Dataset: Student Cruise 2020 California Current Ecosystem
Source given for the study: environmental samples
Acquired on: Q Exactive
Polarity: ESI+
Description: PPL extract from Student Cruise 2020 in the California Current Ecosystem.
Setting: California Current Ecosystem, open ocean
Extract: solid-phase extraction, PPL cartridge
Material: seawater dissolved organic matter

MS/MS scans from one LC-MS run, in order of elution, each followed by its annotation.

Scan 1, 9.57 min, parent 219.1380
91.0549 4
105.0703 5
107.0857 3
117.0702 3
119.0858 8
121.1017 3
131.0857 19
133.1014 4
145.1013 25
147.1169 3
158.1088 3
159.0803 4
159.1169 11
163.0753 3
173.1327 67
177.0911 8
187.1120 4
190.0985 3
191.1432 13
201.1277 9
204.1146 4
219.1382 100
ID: Ion formula C14H19O2+; adduct and structure open. Confidence 1.00.
Assigned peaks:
  91.0549: C7H7+
  105.0703: C8H9+
  107.0857: C8H11+
  117.0702: C9H9+
  119.0858: C9H11+
  131.0857: C10H11+ loss of C4H8O2
  147.1169: C11H15+ loss of C3H4O2
  159.0803: C11H11O+ loss of C3H8O
  159.1169: C12H15+ loss of C2H4O2
  163.0753: C10H11O2+ loss of C4H8
  173.1327: C13H17+ loss of CH2O2
  177.0911: C11H13O2+ loss of C3H6
  187.1120: C13H15O+ loss of CH4O
  191.1432: C13H19O+ loss of CO
  201.1277: C14H17O+ loss of H2O
  219.1382: precursor

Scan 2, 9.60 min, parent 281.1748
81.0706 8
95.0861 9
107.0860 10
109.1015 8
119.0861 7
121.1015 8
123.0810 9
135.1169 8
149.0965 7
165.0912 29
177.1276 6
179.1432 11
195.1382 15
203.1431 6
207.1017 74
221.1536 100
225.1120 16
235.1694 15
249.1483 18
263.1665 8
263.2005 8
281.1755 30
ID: Ion formula C16H25O4+; adduct and structure open. Confidence 1.00.
Assigned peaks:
  81.0706: C6H9+
  95.0861: C7H11+
  107.0860: C8H11+
  109.1015: C8H13+
  119.0861: C9H11+
  123.0810: C8H11O+
  135.1169: C10H15+
  149.0965: C10H13O+
  165.0912: C10H13O2+
  177.1276: C12H17O+
  179.1432: C12H19O+
  195.1382: C12H19O2+ loss of C4H6O2
  203.1431: C14H19O+ loss of C2H6O3
  207.1017: C12H15O3+ loss of C4H10O
  221.1536: C14H21O2+ loss of C2H4O2
  225.1120: C12H17O4+ loss of C4H8
  235.1694: C15H23O2+ loss of CH2O2
  281.1755: precursor

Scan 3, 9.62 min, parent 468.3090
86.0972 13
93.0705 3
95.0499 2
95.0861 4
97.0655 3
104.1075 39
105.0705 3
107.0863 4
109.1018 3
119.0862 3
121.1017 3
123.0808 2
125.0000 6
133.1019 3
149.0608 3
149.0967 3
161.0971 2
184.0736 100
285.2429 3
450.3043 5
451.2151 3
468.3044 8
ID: [M+H]+ of LPC 14:0, C22H46NO7P (rule-based lipid annotation).
Assigned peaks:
  86.0972: C5H12N+
  95.0861: C7H11+
  104.1075: C5H14NO+
  125.0000: C2H6O4P+
  184.0736: C5H15NO4P+
  468.3044: precursor

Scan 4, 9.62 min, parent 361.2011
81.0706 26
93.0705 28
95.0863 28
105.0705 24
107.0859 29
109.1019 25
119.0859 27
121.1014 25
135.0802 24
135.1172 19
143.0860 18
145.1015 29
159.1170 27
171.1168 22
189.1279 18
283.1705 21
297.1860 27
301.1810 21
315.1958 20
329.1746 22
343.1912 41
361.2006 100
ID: Ion formula C21H29O5+; adduct and structure open. Confidence 1.00.
Assigned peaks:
  81.0706: C6H9+
  93.0705: C7H9+
  95.0863: C7H11+
  105.0705: C8H9+
  107.0859: C8H11+
  109.1019: C8H13+
  119.0859: C9H11+
  135.0802: C9H11O+
  135.1172: C10H15+
  143.0860: C11H11+
  159.1170: C12H15+
  171.1168: C13H15+
  189.1279: C13H17O+
  283.1705: C19H23O2+ loss of C2H6O3
  297.1860: C20H25O2+ loss of CH2O2 + H2O
  301.1810: C19H25O3+ loss of C2H4O2
  315.1958: C20H27O3+ loss of CH2O2
  343.1912: C21H27O4+ loss of H2O
  361.2006: precursor

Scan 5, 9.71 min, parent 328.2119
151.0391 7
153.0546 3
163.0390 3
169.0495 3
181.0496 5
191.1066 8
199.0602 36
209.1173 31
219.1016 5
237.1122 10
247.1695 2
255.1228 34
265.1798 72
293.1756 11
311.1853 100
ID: Likely formula C17H26O5 ([M+NH4]+, ion C17H30NO5+). Confidence 0.95.
Assigned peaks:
  151.0391: C8H7O3+
  199.0602: C9H11O5+
  209.1173: C12H17O3+
  255.1228: C13H19O5+ loss of C4H11N
  265.1798: C16H25O3+ loss of CH5NO2
  293.1756: C17H25O4+ loss of H2O + NH3
  311.1853: C17H27O5+ loss of NH3
